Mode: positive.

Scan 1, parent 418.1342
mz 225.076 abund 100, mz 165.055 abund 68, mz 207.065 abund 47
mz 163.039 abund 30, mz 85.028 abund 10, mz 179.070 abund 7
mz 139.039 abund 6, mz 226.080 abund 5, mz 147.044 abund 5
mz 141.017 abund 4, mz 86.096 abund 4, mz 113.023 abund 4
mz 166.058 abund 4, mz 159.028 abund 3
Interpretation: Likely formula C17H20O11 ([M+NH4]+, ion C17H24NO11+). tR 107 s.
Peak assignments: 85.028 = C4H5O2+; 139.039 = C7H7O3+; 141.017 = C6H5O4+; 147.044 = C9H7O2+; 163.039 = C9H7O3+; 165.055 = C9H9O3+; 179.070 = C10H11O3+; 207.065 = C11H11O4+; 225.076 = C11H13O5+ (loss of C6H11NO6)

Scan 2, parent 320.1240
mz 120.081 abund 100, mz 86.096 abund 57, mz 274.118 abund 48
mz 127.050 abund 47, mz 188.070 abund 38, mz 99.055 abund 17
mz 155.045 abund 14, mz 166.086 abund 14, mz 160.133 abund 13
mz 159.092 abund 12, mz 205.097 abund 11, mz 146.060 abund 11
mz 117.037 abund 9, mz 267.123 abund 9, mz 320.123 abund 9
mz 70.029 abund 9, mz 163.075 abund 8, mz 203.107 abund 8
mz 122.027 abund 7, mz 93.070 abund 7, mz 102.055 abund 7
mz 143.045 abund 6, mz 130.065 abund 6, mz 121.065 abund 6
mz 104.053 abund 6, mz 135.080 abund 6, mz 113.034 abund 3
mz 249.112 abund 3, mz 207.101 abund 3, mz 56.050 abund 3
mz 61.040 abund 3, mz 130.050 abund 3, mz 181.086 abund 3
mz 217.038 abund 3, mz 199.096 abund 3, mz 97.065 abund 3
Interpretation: Likely formula C15H17N3O5 ([M+H]+, ion C15H18N3O5+). tR 108 s.
Peak assignments: 70.029 = C3H4NO+; 86.096 = C5H12N+; 93.070 = C7H9+; 99.055 = C4H7N2O+; 102.055 = C4H8NO2+; 120.081 = C8H10N+; 121.065 = C8H9O+ (loss of C7H9N3O4); 127.050 = C5H7N2O2+ (loss of C10H11NO3); 130.065 = C9H8N+ (loss of C6H10N2O5); 135.080 = C9H11O+ (loss of C6H7N3O4); 143.045 = C5H7N2O3+ (loss of C10H11NO2); 146.060 = C9H8NO+ (loss of C6H10N2O4); 155.045 = C6H7N2O3+ (loss of C9H11NO2); 159.092 = C10H11N2+ (loss of C5H7NO5); 163.075 = C10H11O2+ (loss of C5H7N3O3); 166.086 = C9H12NO2+ (loss of C6H6N2O3); 188.070 = C11H10NO2+ (loss of C4H8N2O3); 203.107 = C13H15O2+ (loss of C2H3N3O3); 205.097 = C11H13N2O2+ (loss of C4H5NO3); 274.118 = C14H16N3O3+ (loss of CH2O2); 320.123 = precursor

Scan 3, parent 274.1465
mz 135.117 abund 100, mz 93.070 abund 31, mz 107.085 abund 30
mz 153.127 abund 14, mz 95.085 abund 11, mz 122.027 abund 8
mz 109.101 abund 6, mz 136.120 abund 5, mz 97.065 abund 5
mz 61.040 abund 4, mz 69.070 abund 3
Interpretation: Composition C13H24NO3S+; not identified further. tR 113 s.
Peak assignments: 93.070 = C7H9+ (loss of C6H15NO3S); 95.085 = C7H11+ (loss of C6H13NO3S); 97.065 = C6H9O+ (loss of C7H15NO2S); 107.085 = C8H11+ (loss of C5H13NO3S); 109.101 = C8H13+ (loss of C5H11NO3S); 122.027 = C3H8NO2S+ (loss of C10H16O); 135.117 = C10H15+ (loss of C3H9NO3S); 153.127 = C10H17O+ (loss of C3H7NO2S)

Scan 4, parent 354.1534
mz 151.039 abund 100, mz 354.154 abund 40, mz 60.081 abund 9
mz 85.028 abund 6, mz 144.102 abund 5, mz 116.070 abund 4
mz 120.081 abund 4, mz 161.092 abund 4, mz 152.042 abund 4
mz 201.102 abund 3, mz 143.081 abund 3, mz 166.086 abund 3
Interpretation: Composition C17H24NO7+; not identified further. tR 118 s.
Peak assignments: 60.081 = C3H10N+; 85.028 = C4H5O2+; 116.070 = C5H10NO2+; 144.102 = C7H14NO2+; 151.039 = C8H7O3+; 354.154 = precursor

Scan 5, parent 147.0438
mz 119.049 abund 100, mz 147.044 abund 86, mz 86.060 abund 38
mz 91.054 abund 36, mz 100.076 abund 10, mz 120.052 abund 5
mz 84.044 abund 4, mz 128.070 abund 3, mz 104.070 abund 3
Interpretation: Composition C9H7O2+; not identified further. tR 118 s.
Peak assignments: 91.054 = C7H7+ (loss of C2O2); 119.049 = C8H7O+ (loss of CO); 147.044 = precursor

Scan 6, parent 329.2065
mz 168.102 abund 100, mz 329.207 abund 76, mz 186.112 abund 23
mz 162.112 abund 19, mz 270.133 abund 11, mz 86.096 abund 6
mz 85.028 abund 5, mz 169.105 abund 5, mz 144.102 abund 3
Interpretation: Likely formula C16H28N2O5 ([M+H]+, ion C16H29N2O5+). tR 122 s.
Peak assignments: 85.028 = C4H5O2+; 86.096 = C5H12N+; 162.112 = C7H16NO3+ (loss of C9H13NO2); 168.102 = C9H14NO2+ (loss of C7H15NO3); 186.112 = C9H16NO3+ (loss of C7H13NO2); 270.133 = C13H20NO5+ (loss of C3H9N); 329.207 = precursor
Possible structures for C16H28N2O5 [M+H]+ (probability): C[N+](C)(C)CC(CC(=O)[O-])OC(=O)CCC(=O)N1CCCCC1 (in silico), p=18%; something else, p=82%

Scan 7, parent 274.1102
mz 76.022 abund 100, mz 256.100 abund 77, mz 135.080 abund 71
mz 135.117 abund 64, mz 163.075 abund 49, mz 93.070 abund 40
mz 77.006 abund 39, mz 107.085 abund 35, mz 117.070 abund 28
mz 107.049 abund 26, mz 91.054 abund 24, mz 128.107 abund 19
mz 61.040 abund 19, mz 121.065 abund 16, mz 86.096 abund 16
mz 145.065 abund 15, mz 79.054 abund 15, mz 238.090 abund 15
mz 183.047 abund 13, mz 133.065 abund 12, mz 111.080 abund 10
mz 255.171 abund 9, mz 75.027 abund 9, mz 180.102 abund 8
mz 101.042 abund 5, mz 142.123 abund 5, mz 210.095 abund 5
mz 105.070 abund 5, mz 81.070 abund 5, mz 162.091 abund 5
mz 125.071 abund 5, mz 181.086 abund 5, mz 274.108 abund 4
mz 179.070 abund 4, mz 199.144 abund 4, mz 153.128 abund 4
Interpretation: Ion formula probably C12H20NO4S+. tR 123 s.
Peak assignments: 75.027 = C3H7S+ (loss of C9H13NO4); 76.022 = C2H6NS+ (loss of C10H14O4); 77.006 = C2H5OS+ (loss of C10H15NO3); 79.054 = C6H7+ (loss of C6H13NO4S); 81.070 = C6H9+ (loss of C6H11NO4S); 86.096 = C5H12N+ (loss of C7H8O4S); 91.054 = C7H7+ (loss of C5H13NO4S); 93.070 = C7H9+ (loss of C5H11NO4S); 101.042 = C5H9S+ (loss of C7H11NO4); 105.070 = C8H9+ (loss of C4H11NO4S); 107.049 = C7H7O+ (loss of C5H13NO3S); 107.085 = C8H11+ (loss of C4H9NO4S); 111.080 = C7H11O+ (loss of C5H9NO3S); 117.070 = C9H9+ (loss of C3H11NO4S); 121.065 = C8H9O+ (loss of C4H11NO3S); 128.107 = C7H14NO+ (loss of C5H6O3S); 133.065 = C9H9O+ (loss of C3H11NO3S); 135.080 = C9H11O+ (loss of C3H9NO3S); 135.117 = C10H15+ (loss of C2H5NO4S); 142.123 = C8H16NO+ (loss of C4H4O3S); 145.065 = C10H9O+ (loss of C2H11NO3S); 153.128 = C10H17O+ (loss of C2H3NO3S); 162.091 = C10H12NO+ (loss of C2H8O3S); 163.075 = C10H11O2+ (loss of C2H9NO2S); 179.070 = C10H11O3+ (loss of C2H9NOS); 180.102 = C10H14NO2+ (loss of C2H6O2S); 181.086 = C10H13O3+ (loss of C2H7NOS); 183.047 = C9H11O2S+ (loss of C3H9NO2); 210.095 = C11H16NOS+ (loss of CH2O2 + H2O); 238.090 = C12H16NO2S+ (loss of 2 H2O); 256.100 = C12H18NO3S+ (loss of H2O); 274.108 = precursor

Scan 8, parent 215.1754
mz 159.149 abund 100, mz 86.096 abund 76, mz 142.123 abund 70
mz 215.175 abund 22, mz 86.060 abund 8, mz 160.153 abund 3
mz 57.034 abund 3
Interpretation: Composition C11H23N2O2+; not identified further. Likely class: Carboxylic acids and derivatives. tR 125 s.
Peak assignments: 86.060 = C4H8NO+ (loss of C7H15NO); 86.096 = C5H12N+ (loss of C6H11NO2); 142.123 = C8H16NO+ (loss of C3H7NO); 159.149 = C8H19N2O+ (loss of C3H4O); 215.175 = precursor

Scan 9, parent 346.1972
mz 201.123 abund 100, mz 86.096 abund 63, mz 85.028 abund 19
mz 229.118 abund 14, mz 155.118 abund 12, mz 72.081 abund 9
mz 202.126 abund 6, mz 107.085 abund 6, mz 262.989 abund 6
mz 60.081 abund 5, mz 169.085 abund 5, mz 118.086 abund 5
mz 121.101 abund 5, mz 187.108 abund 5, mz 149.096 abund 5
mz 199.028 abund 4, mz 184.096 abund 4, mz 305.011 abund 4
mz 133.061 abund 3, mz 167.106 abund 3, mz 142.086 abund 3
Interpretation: Likely formula C15H27N3O6 ([M+H]+, ion C15H28N3O6+). tR 126 s.
Peak assignments: 60.081 = C3H10N+; 72.081 = C4H10N+; 85.028 = C4H5O2+; 86.096 = C5H12N+; 107.085 = C8H11+; 118.086 = C5H12NO2+; 121.101 = C9H13+; 149.096 = C10H13O+ (loss of C5H15N3O5); 155.118 = C8H15N2O+ (loss of C7H13NO5); 169.085 = C9H13O3+ (loss of C6H15N3O3); 184.096 = C9H14NO3+ (loss of C6H14N2O3); 187.108 = C8H15N2O3+ (loss of C7H13NO3); 201.123 = C9H17N2O3+ (loss of C6H11NO3); 229.118 = C10H17N2O4+ (loss of C5H11NO2)
Possible structures for C15H27N3O6 [M+H]+ (probability): Leu-Asp-Val, CC(C)CC(N)C(=O)NC(CC(=O)O)C(=O)NC(C(=O)O)C(C)C, p=14%; Asp-Leu-Val, CC(C)CC(NC(=O)C(N)CC(=O)O)C(=O)NC(C(=O)O)C(C)C, p=13%; Asp-Ile-Val, CCC(C)C(NC(=O)C(N)CC(=O)O)C(=O)NC(C(=O)O)C(C)C, p=8%; Ile-Asp-Val, CCC(C)C(N)C(=O)NC(CC(=O)O)C(=O)NC(C(=O)O)C(C)C, p=5%; something else, p=60%

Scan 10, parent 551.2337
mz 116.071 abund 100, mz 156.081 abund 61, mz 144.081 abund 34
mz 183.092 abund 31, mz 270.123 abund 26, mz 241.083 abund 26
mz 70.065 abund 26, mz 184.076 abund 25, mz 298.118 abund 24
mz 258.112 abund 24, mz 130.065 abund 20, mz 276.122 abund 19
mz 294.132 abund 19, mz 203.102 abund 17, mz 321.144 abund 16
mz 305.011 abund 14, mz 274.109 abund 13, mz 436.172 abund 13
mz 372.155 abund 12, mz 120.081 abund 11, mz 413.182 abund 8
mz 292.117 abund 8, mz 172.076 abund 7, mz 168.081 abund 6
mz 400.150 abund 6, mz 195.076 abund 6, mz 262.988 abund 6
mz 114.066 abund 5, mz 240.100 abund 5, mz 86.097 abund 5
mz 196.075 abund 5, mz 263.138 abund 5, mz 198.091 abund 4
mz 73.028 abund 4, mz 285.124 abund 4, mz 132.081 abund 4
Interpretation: Likely formula C25H34N4O10 ([M+H]+, ion C25H35N4O10+). tR 127 s.
Peak assignments: 70.065 = C4H8N+; 73.028 = C3H5O2+; 86.097 = C5H12N+; 114.066 = C4H8N3O+; 116.071 = C5H10NO2+; 120.081 = C8H10N+; 130.065 = C9H8N+; 132.081 = C9H10N+; 144.081 = C10H10N+; 156.081 = C11H10N+; 168.081 = C12H10N+; 172.076 = C11H10NO+; 183.092 = C12H11N2+; 184.076 = C12H10NO+; 195.076 = C9H11N2O3+; 196.075 = C13H10NO+; 198.091 = C13H12NO+; 203.102 = C8H15N2O4+; 241.083 = C10H13N2O5+; 258.112 = C15H16NO3+; 263.138 = C14H19N2O3+; 270.123 = C15H16N3O2+; 274.109 = C18H14N2O+•; 285.124 = C16H17N2O3+; 298.118 = C16H16N3O3+; 321.144 = C16H21N2O5+; 372.155 = C19H22N3O5+ (loss of C6H13NO5); 400.150 = C20H22N3O6+ (loss of C5H13NO4); 413.182 = C21H25N4O5+ (loss of C4H10O5); 436.172 = C20H26N3O8+ (loss of C5H9NO2)

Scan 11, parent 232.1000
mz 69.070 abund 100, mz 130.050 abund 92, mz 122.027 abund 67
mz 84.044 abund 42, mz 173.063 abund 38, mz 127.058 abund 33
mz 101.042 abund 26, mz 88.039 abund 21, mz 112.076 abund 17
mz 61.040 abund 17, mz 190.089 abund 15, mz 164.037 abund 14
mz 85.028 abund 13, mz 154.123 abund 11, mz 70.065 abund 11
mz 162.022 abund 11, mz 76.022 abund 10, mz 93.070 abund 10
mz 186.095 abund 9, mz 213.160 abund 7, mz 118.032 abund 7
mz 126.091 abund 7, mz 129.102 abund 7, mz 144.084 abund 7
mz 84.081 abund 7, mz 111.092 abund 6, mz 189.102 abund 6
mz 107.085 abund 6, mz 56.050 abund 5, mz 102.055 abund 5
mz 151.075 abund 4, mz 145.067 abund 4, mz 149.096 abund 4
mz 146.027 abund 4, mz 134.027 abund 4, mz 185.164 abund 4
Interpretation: Likely formula C10H17NO3S ([M+H]+, ion C10H18NO3S+). Likely class: Carboxylic acids and derivatives. tR 127 s.
Peak assignments: 56.050 = C3H6N+ (loss of C7H12O3S); 69.070 = C5H9+ (loss of C5H9NO3S); 70.065 = C4H8N+ (loss of C6H10O3S); 76.022 = C2H6NS+ (loss of C8H12O3); 84.044 = C4H6NO+ (loss of C6H12O2S); 84.081 = C5H10N+ (loss of C5H8O3S); 85.028 = C4H5O2+ (loss of C6H13NOS); 88.039 = C3H6NO2+ (loss of C7H12OS); 93.070 = C7H9+ (loss of C3H9NO3S); 101.042 = C5H9S+ (loss of C5H9NO3); 102.055 = C4H8NO2+ (loss of C6H10OS); 107.085 = C8H11+ (loss of C2H7NO3S); 112.076 = C6H10NO+ (loss of C4H8O2S); 118.032 = C4H8NOS+ (loss of C6H10O2); 122.027 = C3H8NO2S+ (loss of C7H10O); 126.091 = C7H12NO+ (loss of C3H6O2S); 127.058 = C7H11S+ (loss of C3H7NO3); 130.050 = C5H8NO3+ (loss of C5H10S); 144.084 = C7H14NS+ (loss of C3H4O3); 145.067 = C7H13OS+ (loss of C3H5NO2); 146.027 = C5H8NO2S+ (loss of C5H10O); 149.096 = C10H13O+ (loss of H5NO2S); 151.075 = C9H11O2+ (loss of CH7NOS); 154.123 = C9H16NO+ (loss of CH2O2S); 162.022 = C5H8NO3S+ (loss of C5H10); 164.037 = C5H10NO3S+ (loss of C5H8); 173.063 = C8H13O2S+ (loss of C2H5NO); 186.095 = C9H16NOS+ (loss of CH2O2); 190.089 = C8H16NO2S+ (loss of C2H2O)

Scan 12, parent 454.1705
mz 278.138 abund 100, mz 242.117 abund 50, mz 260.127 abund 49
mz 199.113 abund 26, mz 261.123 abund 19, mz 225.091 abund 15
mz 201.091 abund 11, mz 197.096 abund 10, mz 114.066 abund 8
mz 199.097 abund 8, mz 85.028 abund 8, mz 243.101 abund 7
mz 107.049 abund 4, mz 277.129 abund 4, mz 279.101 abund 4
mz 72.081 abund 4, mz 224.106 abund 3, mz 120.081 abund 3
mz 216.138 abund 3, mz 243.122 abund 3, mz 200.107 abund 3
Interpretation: Likely formula C21H27NO10 ([M+H]+, ion C21H28NO10+). tR 128 s.
Peak assignments: 85.028 = C4H5O2+; 107.049 = C7H7O+; 197.096 = C14H13O+; 199.097 = C10H15O4+; 201.091 = C13H13O2+; 225.091 = C15H13O2+; 242.117 = C15H16NO2+; 243.101 = C15H15O3+; 260.127 = C15H18NO3+ (loss of C6H10O7); 278.138 = C15H20NO4+ (loss of C6H8O6); 279.101 = C18H15O3+ (loss of C3H13NO7)

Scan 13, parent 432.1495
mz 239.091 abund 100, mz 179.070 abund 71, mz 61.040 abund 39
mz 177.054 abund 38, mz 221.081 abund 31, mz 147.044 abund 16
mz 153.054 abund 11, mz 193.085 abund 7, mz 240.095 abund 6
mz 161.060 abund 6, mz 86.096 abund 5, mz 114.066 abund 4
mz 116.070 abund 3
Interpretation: Likely formula C18H22O11 ([M+NH4]+, ion C18H26NO11+). Likely class: Organooxygen compounds. tR 131 s.
Peak assignments: 147.044 = C9H7O2+; 153.054 = C8H9O3+; 161.060 = C10H9O2+; 177.054 = C10H9O3+; 179.070 = C10H11O3+; 193.085 = C11H13O3+; 221.081 = C12H13O4+; 239.091 = C12H15O5+ (loss of C6H11NO6)

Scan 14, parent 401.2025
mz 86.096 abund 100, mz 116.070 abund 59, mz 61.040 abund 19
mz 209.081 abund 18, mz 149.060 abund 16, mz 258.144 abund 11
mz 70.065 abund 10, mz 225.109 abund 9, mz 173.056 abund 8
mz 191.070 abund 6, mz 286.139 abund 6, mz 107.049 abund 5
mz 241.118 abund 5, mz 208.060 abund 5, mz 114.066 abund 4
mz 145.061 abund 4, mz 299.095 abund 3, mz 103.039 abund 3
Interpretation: Likely formula C17H28N4O7 ([M+H]+, ion C17H29N4O7+). Likely class: Carboxylic acids and derivatives. tR 132 s.
Peak assignments: 70.065 = C4H8N+; 86.096 = C5H12N+; 107.049 = C7H7O+; 114.066 = C4H8N3O+; 116.070 = C5H10NO2+; 145.061 = C5H9N2O3+; 149.060 = C9H9O2+; 173.056 = C6H9N2O4+; 191.070 = C11H11O3+; 208.060 = C10H10NO4+ (loss of C7H19N3O3); 209.081 = C11H13O4+ (loss of C6H16N4O3); 241.118 = C11H17N2O4+ (loss of C6H12N2O3); 258.144 = C11H20N3O4+ (loss of C6H9NO3); 286.139 = C12H20N3O5+ (loss of C5H9NO2)

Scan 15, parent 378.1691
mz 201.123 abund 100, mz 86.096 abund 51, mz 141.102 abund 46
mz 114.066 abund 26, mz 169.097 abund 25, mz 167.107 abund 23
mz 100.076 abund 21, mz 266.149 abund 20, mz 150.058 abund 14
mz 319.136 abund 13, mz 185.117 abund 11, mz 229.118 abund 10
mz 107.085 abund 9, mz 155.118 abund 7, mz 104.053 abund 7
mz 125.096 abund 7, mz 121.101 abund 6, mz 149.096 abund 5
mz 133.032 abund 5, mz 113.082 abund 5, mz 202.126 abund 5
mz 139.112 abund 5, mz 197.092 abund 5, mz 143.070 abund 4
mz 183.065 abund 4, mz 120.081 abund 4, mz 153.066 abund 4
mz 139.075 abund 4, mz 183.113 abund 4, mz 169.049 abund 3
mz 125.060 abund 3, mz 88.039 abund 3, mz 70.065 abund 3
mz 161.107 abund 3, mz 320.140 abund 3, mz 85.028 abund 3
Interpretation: Likely formula C15H27N3O6S ([M+H]+, ion C15H28N3O6S+). Likely class: Polypeptides. tR 133 s.
Peak assignments: 86.096 = C5H12N+; 100.076 = C5H10NO+; 104.053 = C4H10NS+; 107.085 = C8H11+; 114.066 = C4H8N3O+; 120.081 = C8H10N+; 121.101 = C9H13+; 125.096 = C8H13O+; 133.032 = C5H9O2S+; 139.112 = C9H15O+; 141.102 = C7H13N2O+; 143.070 = C7H11O3+; 149.096 = C10H13O+; 150.058 = C5H12NO2S+; 155.118 = C8H15N2O+; 167.107 = C10H15O2+; 169.097 = C8H13N2O2+; 183.065 = C9H11O4+ (loss of C6H17N3O2S); 185.117 = C10H17O3+ (loss of C5H11N3O3S); 197.092 = C9H13N2O3+ (loss of C6H15NO3S); 201.123 = C9H17N2O3+ (loss of C6H11NO3S); 229.118 = C10H17N2O4+ (loss of C5H11NO2S); 266.149 = C13H20N3O3+ (loss of C2H8O3S)

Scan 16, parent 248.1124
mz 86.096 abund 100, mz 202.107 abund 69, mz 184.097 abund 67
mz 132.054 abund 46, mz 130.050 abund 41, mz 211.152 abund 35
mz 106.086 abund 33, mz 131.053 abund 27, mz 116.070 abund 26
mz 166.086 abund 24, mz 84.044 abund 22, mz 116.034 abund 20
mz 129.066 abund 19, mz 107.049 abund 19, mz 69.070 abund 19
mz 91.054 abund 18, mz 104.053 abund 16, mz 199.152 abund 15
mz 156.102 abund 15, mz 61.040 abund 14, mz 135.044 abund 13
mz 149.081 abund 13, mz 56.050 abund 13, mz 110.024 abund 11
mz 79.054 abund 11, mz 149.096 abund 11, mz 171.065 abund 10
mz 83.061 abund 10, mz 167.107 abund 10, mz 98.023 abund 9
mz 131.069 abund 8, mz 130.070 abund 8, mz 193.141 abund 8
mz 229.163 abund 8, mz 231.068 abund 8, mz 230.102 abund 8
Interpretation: Likely formula C10H17NO6 ([M+H]+, ion C10H18NO6+). Likely class: Carboxylic acids and derivatives. tR 133 s.
Peak assignments: 56.050 = C3H6N+ (loss of C7H12O6); 69.070 = C5H9+ (loss of C5H9NO6); 79.054 = C6H7+ (loss of C4H11NO6); 84.044 = C4H6NO+ (loss of C6H12O5); 86.096 = C5H12N+ (loss of C5H6O6); 91.054 = C7H7+ (loss of C3H11NO6); 98.023 = C4H4NO2+ (loss of C6H14O4); 106.086 = C4H12NO2+ (loss of C6H6O4); 107.049 = C7H7O+ (loss of C3H11NO5); 110.024 = C5H4NO2+ (loss of C5H14O4); 116.034 = C4H6NO3+ (loss of C6H12O3); 116.070 = C5H10NO2+ (loss of C5H8O4); 130.050 = C5H8NO3+ (loss of C5H10O3); 135.044 = C8H7O2+ (loss of C2H11NO4); 149.081 = C6H13O4+ (loss of C4H5NO2); 156.102 = C8H14NO2+ (loss of C2H4O4); 166.086 = C9H12NO2+ (loss of CH6O4); 171.065 = C8H11O4+ (loss of C2H7NO2); 184.097 = C9H14NO3+ (loss of CH2O2 + H2O); 202.107 = C9H16NO4+ (loss of CH2O2); 230.102 = C10H16NO5+ (loss of H2O)

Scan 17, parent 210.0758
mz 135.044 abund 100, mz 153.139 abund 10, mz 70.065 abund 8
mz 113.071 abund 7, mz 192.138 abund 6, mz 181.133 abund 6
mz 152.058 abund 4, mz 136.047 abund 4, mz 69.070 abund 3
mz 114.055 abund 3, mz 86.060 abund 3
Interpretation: Composition C10H12NO4+; not identified further. tR 138 s.
Peak assignments: 70.065 = C4H8N+ (loss of C6H4O4); 135.044 = C8H7O2+ (loss of C2H5NO2)

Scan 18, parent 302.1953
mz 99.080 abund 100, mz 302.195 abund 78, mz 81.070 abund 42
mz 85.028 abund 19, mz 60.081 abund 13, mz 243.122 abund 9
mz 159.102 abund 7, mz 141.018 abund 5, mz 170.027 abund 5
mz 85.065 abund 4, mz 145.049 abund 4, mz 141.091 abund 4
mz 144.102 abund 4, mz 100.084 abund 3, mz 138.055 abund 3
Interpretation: Likely formula C15H27NO5 ([M+H]+, ion C15H28NO5+). tR 142 s.
Peak assignments: 60.081 = C3H10N+; 81.070 = C6H9+; 85.028 = C4H5O2+; 99.080 = C6H11O+; 141.018 = C6H5O4+ (loss of C9H23NO); 159.102 = C8H15O3+ (loss of C7H13NO2); 243.122 = C12H19O5+ (loss of C3H9N); 302.195 = precursor
Possible structures for C15H27NO5 [M+H]+ (probability): CC1CCCC(CC(=O)OC(CC(=O)[O-])C[N+](C)(C)C)O1 (in silico), p=12%; CCC1CCC(CC(=O)OC(CC(=O)[O-])C[N+](C)(C)C)O1 (in silico), p=3%; something else, p=85%

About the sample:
Organism: Homo sapiens
Acquired on: Q Exactive
Study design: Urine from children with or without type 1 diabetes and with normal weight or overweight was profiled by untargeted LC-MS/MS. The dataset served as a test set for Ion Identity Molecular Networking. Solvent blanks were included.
Sample metadata: clinical group: no diabetes, overweight; method: C18 RP-UHPLC, positive mode, Q Exactive; material: urine
Title: IIN - Seed Urine Data
MassIVE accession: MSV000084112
